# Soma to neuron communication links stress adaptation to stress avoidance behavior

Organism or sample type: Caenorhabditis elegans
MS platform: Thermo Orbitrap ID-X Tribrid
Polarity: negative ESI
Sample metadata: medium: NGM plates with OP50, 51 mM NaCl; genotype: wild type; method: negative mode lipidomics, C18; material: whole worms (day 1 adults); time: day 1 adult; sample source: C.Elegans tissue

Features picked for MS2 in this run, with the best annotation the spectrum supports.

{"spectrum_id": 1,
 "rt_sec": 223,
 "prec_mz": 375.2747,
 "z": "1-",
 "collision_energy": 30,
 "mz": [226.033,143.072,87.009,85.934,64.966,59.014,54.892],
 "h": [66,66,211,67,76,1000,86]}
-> The ion is C20H39O6-.
Peak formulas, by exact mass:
m/z 59.014 C2H3O2-
m/z 87.009 C3H3O3-
m/z 143.072 C7H11O3-

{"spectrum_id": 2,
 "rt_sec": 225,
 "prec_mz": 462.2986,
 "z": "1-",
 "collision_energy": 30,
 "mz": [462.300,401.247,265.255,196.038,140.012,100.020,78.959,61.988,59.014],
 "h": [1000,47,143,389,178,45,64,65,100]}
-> The ion is C23H45NO6P-. Class: Glycerophospholipids.
Peak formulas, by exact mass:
m/z 59.014 C2H3O2-
m/z 78.959 O3P-
m/z 140.012 C2H7NO4P-
m/z 196.038 C5H11NO5P-
m/z 462.300 precursor

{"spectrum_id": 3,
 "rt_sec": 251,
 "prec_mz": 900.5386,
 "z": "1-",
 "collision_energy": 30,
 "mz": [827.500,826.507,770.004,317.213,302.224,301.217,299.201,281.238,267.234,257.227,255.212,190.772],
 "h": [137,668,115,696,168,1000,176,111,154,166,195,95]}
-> Lipid PC 40:10;O (C48H76NO9P, [M+CH3COO]-); chains and positions are not fixed.
Peak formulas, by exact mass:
m/z 255.212 C19H27-
m/z 257.227 C19H29-
m/z 299.201 C20H27O2-
m/z 301.217 C20H29O2-
m/z 317.213 C20H29O3-

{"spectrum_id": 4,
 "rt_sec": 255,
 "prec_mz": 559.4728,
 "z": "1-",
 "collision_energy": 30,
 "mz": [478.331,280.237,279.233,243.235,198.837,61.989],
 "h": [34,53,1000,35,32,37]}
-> The ion is C36H63O4-.
Peak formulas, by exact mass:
m/z 279.233 C18H31O2-

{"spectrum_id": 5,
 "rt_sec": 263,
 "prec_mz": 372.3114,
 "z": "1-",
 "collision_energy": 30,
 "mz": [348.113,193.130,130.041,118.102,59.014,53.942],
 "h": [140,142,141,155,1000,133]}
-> The ion is C21H42NO4-.
Peak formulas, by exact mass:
m/z 59.014 C2H3O2-

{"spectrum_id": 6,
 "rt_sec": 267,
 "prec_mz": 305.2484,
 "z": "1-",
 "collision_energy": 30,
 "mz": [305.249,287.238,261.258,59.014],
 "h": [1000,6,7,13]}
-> C20H33O2-; most likely C20H34O2 as [M-H]-. No structure assigned. Class: Fatty Acyls.
Peak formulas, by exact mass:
m/z 59.014 C2H3O2-
m/z 261.258 C19H33-
m/z 287.238 C20H31O-
m/z 305.249 precursor

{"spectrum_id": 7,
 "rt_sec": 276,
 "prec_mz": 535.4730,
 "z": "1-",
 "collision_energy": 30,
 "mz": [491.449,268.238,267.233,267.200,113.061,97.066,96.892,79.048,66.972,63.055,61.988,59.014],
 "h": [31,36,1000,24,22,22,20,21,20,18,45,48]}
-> The ion is C34H63O4-. Class: Fatty Acyls.
Peak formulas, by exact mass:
m/z 59.014 C2H3O2-
m/z 267.233 C17H31O2-

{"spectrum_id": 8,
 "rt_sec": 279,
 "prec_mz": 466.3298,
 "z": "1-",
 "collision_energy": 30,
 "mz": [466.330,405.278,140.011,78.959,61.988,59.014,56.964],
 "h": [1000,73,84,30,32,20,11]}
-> The ion is C23H49NO6P-.
Peak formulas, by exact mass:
m/z 59.014 C2H3O2-
m/z 78.959 O3P-
m/z 140.011 C2H7NO4P-
m/z 405.278 C21H42O5P-
m/z 466.330 precursor

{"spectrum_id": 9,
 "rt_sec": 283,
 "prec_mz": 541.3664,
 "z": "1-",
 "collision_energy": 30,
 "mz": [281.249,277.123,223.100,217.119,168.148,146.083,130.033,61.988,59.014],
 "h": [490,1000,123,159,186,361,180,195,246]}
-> The ion is C29H53N2O5S-.
Peak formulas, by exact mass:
m/z 59.014 C2H3O2-
m/z 130.033 C5H8NOS-
m/z 146.083 C6H12NO3-
m/z 217.119 C9H17N2O4-
m/z 281.249 C18H33O2-

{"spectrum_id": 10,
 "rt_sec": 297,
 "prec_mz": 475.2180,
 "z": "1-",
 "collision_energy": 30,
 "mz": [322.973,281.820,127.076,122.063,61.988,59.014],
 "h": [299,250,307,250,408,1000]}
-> The ion is C22H35O11-. This ion alone may not settle the call.
Peak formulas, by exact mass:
m/z 59.014 C2H3O2-
m/z 127.076 C7H11O2-

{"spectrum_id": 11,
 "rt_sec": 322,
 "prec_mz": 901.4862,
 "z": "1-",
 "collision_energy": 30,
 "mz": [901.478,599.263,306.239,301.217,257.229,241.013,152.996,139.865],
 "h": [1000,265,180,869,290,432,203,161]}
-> [M-H]- of PI 20:5_20:5, C49H75O13P (rule-based lipid annotation).
Peak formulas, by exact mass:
m/z 152.996 C3H6O5P-
m/z 301.217 C20H29O2-
m/z 599.263 C29H44O11P-
m/z 901.478 precursor

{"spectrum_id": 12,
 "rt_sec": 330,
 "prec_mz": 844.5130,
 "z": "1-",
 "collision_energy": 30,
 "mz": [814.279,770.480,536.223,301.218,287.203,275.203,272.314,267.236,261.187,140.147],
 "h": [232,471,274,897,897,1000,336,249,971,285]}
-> [M+CH3COO]- of PC 37:9, C45H72NO8P (rule-based lipid annotation).
Peak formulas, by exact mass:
m/z 261.187 C17H25O2-

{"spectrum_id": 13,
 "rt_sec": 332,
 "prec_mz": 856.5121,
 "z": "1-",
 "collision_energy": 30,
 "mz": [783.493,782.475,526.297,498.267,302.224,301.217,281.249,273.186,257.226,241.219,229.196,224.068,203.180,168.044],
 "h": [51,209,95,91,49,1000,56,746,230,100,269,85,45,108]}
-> Level 3: PC 18:5_20:5 | C46H72NO8P | [M+CH3COO]-. Double-bond positions are not determined.
Peak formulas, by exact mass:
m/z 203.180 C15H23-
m/z 229.196 C17H25-
m/z 273.186 C18H25O2-
m/z 281.249 C18H33O2-
m/z 301.217 C20H29O2-
m/z 782.475 C45H69NO8P-

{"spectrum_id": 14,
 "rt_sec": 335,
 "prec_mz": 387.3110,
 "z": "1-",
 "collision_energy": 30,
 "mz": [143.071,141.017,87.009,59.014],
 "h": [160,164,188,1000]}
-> The ion is C22H43O5-. This ion alone may not settle the call.
Peak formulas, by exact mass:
m/z 59.014 C2H3O2-
m/z 87.009 C3H3O3-
m/z 143.071 C7H11O3-

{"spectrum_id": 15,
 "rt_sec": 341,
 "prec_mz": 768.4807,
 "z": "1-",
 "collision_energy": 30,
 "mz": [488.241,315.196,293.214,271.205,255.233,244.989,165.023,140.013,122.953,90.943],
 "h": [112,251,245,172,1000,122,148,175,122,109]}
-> C41H71NO10P-; most likely C41H72NO10P as [M-H]-. No structure assigned. Class: Glycerophospholipids.
Chance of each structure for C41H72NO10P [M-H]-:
CCCCCCCCCCCCCCCC(=O)OCC(COP(=O)(O)OCCN)OC(=O)CCCC=CCC1C=CC(=O)C1C=CC(O)CCCCC (0.19)
something else (0.81)
Peak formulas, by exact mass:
m/z 140.013 C2H7NO4P-
m/z 255.233 C16H31O2-
m/z 293.214 C21H27N-•
m/z 315.196 C20H27O3-
m/z 488.241 C23H39NO8P-

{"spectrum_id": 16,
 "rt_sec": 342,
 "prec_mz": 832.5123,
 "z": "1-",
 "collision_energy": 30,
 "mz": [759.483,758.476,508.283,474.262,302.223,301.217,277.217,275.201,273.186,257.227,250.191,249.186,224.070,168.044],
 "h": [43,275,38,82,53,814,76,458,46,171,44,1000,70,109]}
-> Fragments are those of a phosphatidylcholine. Mass fits PC 36:8, C44H72NO8P, as [M+CH3COO]-.
Peak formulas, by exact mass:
m/z 168.044 C4H11NO4P-
m/z 224.070 C7H15NO5P-
m/z 249.186 C16H25O2-
m/z 257.227 C19H29-
m/z 273.186 C18H25O2-
m/z 275.201 C18H27O2-
m/z 277.217 C18H29O2-
m/z 301.217 C20H29O2-
m/z 474.262 C23H41NO7P-
m/z 758.476 C43H69NO8P-

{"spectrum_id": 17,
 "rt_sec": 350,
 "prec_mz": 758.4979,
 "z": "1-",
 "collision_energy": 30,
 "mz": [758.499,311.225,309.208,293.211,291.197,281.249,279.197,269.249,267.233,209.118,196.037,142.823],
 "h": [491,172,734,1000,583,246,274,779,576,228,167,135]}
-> C40H73NO10P-; most likely C40H74NO10P as [M-H]-. No structure assigned.
Peak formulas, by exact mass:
m/z 196.037 C5H11NO5P-
m/z 209.118 C12H17O3-
m/z 267.233 C17H31O2-
m/z 269.249 C17H33O2-
m/z 279.197 C17H27O3-
m/z 281.249 C18H33O2-
m/z 291.197 C18H27O3-
m/z 293.211 C18H29O3-
m/z 309.208 C18H29O4-
m/z 311.225 C21H29NO-•
m/z 758.499 precursor

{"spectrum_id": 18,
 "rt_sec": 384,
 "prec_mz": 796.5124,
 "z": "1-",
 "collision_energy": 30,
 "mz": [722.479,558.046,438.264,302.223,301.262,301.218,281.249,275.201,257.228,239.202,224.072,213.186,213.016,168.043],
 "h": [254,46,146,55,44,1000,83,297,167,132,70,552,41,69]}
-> Level 3: PC 13:0_20:5 | C41H72NO8P | [M+CH3COO]-.
Peak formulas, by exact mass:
m/z 168.043 C4H11NO4P-
m/z 213.186 C13H25O2-
m/z 224.072 C14H10NO2-
m/z 239.202 C15H27O2-
m/z 257.228 C19H29-
m/z 275.201 C18H27O2-
m/z 281.249 C18H33O2-
m/z 301.218 C20H29O2-
m/z 438.264 C20H41NO7P-

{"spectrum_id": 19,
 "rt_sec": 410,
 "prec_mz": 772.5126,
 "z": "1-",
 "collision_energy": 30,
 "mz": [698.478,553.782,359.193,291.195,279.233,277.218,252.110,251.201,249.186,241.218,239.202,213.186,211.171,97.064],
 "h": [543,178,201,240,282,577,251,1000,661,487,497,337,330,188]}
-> PC 31:3, C39H72NO8P, [M+CH3COO]-; phosphatidylcholine by its class-specific fragments. Sum composition; the individual chains are not resolved.
Peak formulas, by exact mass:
m/z 211.171 C13H23O2-
m/z 213.186 C13H25O2-
m/z 239.202 C15H27O2-
m/z 241.218 C15H29O2-
m/z 249.186 C16H25O2-
m/z 251.201 C16H27O2-
m/z 279.233 C18H31O2-

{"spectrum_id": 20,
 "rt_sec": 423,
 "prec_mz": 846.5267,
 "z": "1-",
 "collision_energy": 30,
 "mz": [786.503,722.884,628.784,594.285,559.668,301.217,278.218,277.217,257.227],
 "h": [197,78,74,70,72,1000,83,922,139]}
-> C47H77NO10P-; most likely C46H76NO8P as [M+HCOO]-. No structure assigned. Class: Glycerophospholipids.
Peak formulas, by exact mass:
m/z 257.227 C19H29-
m/z 277.217 C18H29O2-
m/z 301.217 C20H29O2-
m/z 594.285 C30H45NO9P-

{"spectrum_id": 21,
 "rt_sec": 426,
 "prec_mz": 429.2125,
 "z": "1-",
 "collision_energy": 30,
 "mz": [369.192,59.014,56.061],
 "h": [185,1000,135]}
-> The ion is C21H33O9-.
Peak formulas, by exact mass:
m/z 59.014 C2H3O2-
m/z 369.192 C19H29O7-

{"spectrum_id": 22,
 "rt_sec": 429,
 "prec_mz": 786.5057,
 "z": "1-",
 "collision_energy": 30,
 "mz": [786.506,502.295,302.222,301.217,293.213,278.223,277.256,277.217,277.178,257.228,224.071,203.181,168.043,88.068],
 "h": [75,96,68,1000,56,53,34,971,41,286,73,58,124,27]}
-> C45H73NO8P-; most likely C45H74NO8P as [M-H]-. No structure assigned. Class: Glycerophospholipids.
Chance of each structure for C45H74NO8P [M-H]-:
CCC=CCC=CCC=CCC=CCC=CCCCC(=O)OC(COC(=O)CCCCC=CCC=CCC=CCCCCC)COP(=O)(O)OCCN(C)C (0.18)
CCC=CCC=CCC=CCC=CCC=CCCCC(=O)OCC(COP(=O)(O)OCCN(C)C)OC(=O)CCCCCCCC=CCC=CCC=CCC (0.17)
something else (0.65)
Peak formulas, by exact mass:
m/z 168.043 C4H11NO4P-
m/z 203.181 C15H23-
m/z 257.228 C19H29-
m/z 277.217 C18H29O2-
m/z 293.213 C18H29O3-
m/z 301.217 C20H29O2-
m/z 786.506 precursor

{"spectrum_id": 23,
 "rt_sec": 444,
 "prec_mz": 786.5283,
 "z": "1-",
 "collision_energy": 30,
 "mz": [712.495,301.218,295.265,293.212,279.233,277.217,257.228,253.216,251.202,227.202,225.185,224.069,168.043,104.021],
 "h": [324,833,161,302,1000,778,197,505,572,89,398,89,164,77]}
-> C42H77NO10P-; most likely C40H74NO8P as [M+CH3COO]-. No structure assigned. Class: Glycerophospholipids.
Peak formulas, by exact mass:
m/z 168.043 C4H11NO4P-
m/z 224.069 C7H15NO5P-
m/z 227.202 C14H27O2-
m/z 251.202 C16H27O2-
m/z 253.216 C16H29O2-
m/z 257.228 C19H29-
m/z 277.217 C18H29O2-
m/z 279.233 C18H31O2-
m/z 293.212 C18H29O3-
m/z 295.265 C19H35O2-
m/z 301.218 C20H29O2-

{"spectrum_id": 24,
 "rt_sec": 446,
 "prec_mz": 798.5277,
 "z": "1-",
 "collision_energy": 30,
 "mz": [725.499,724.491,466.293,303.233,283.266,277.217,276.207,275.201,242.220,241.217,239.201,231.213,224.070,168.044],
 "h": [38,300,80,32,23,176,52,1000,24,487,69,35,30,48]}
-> Level 3: PC 15:0_18:4 | C41H74NO8P | [M+CH3COO]-.
Peak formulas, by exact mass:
m/z 168.044 C4H11NO4P-
m/z 239.201 C15H27O2-
m/z 241.217 C15H29O2-
m/z 275.201 C18H27O2-
m/z 277.217 C18H29O2-
m/z 466.293 C22H45NO7P-
m/z 724.491 C40H71NO8P-

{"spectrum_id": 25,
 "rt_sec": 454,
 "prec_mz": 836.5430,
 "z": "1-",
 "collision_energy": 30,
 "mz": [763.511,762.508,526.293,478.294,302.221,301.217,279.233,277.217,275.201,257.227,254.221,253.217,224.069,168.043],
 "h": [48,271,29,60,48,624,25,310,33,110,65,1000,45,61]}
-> PC 36:6, C44H76NO8P, [M+CH3COO]-; phosphatidylcholine by its class-specific fragments.
Peak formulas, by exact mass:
m/z 168.043 C4H11NO4P-
m/z 224.069 C7H15NO5P-
m/z 253.217 C16H29O2-
m/z 257.227 C19H29-
m/z 277.217 C18H29O2-
m/z 301.217 C20H29O2-
m/z 478.294 C23H45NO7P-
m/z 762.508 C43H73NO8P-

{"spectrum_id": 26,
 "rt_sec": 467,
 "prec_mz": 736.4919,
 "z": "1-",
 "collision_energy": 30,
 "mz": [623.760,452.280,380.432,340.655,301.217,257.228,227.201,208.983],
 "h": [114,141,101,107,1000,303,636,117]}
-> C41H71NO8P-; most likely C41H72NO8P as [M-H]-. No structure assigned. Class: Glycerophospholipids.
Chance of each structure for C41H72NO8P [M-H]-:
CCC=CCC=CCC=CCC=CCC=CCCCC(=O)OCC(COP(=O)(O)OCCN(C)C)OC(=O)CCCCCCCCCCCCC (0.15)
CCC=CCC=CCC=CCC=CCC=CCCCC(=O)OC(COC(=O)CCCCCCCCCCCCC)COP(=O)(O)OCCN(C)C (0.14)
something else (0.71)
Peak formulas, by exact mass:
m/z 227.201 C14H27O2-
m/z 257.228 C19H29-
m/z 301.217 C20H29O2-

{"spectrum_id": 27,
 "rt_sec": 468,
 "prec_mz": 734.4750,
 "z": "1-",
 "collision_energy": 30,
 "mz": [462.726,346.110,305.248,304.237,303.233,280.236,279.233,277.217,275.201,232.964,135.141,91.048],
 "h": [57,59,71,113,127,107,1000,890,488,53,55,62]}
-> C41H69NO8P-; most likely C41H70NO8P as [M-H]-. No structure assigned. Class: Glycerophospholipids.
Peak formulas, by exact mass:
m/z 275.201 C18H27O2-
m/z 277.217 C18H29O2-
m/z 279.233 C18H31O2-
m/z 303.233 C20H31O2-
m/z 305.248 C20H33O2-

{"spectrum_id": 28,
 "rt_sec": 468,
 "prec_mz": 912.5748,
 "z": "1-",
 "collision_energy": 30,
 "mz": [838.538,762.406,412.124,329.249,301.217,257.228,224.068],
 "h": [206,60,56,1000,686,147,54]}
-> Head-group and chain ions give phosphatidylcholine: PC 20:5_22:5, C50H80NO8P, [M+CH3COO]-.
Peak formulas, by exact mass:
m/z 257.228 C19H29-
m/z 301.217 C20H29O2-
m/z 329.249 C22H33O2-
m/z 838.538 C49H77NO8P-

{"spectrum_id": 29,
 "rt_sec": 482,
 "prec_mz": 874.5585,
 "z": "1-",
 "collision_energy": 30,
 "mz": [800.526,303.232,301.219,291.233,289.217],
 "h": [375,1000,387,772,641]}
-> Lipid: PC 19:4_20:4 (C47H78NO8P, [M+CH3COO]-). Chain lengths come from the fragments; sn-positions and double-bond positions are open.
Peak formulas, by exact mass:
m/z 289.217 C19H29O2-
m/z 291.233 C19H31O2-

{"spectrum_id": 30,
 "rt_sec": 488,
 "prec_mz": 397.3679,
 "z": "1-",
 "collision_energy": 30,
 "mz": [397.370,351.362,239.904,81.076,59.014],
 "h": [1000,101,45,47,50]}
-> The ion is C25H49O3-. Class: Fatty Acyls.
Peak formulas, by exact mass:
m/z 59.014 C2H3O2-
m/z 351.362 C24H47O-
m/z 397.370 precursor

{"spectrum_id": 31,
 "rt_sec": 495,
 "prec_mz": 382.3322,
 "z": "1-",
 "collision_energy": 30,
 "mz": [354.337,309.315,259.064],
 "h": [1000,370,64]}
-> The ion is C23H44NO3-.
Peak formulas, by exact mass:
m/z 309.315 C21H41O-
m/z 354.337 C22H44NO2-

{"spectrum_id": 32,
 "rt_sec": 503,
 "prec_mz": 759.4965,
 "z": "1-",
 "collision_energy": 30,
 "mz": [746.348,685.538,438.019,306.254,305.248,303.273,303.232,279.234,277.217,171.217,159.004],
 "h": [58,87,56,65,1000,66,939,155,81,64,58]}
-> C44H72O8P-; most likely C44H73O8P as [M-H]-. No structure assigned. Class: Glycerophospholipids.
Chance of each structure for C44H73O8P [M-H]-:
CCC=CCC=CCC=CCC=CCCCCCCC(=O)OC(COC(=O)CCCCCCCCCC=CCC=CCC=CCC)COP(=O)(O)OC (0.49)
something else (0.51)
Peak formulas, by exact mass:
m/z 277.217 C18H29O2-
m/z 303.232 C20H31O2-
m/z 305.248 C20H33O2-

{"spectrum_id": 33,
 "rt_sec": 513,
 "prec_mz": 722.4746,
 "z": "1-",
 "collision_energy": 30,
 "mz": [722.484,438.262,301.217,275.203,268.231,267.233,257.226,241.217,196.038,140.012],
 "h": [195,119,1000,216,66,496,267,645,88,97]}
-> Lipid: PE 35:5 (C40H70NO8P, [M-H]-).
Peak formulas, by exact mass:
m/z 140.012 C2H7NO4P-
m/z 196.038 C5H11NO5P-
m/z 241.217 C15H29O2-
m/z 267.233 C17H31O2-
m/z 301.217 C20H29O2-
m/z 438.262 C20H41NO7P-
m/z 722.484 precursor
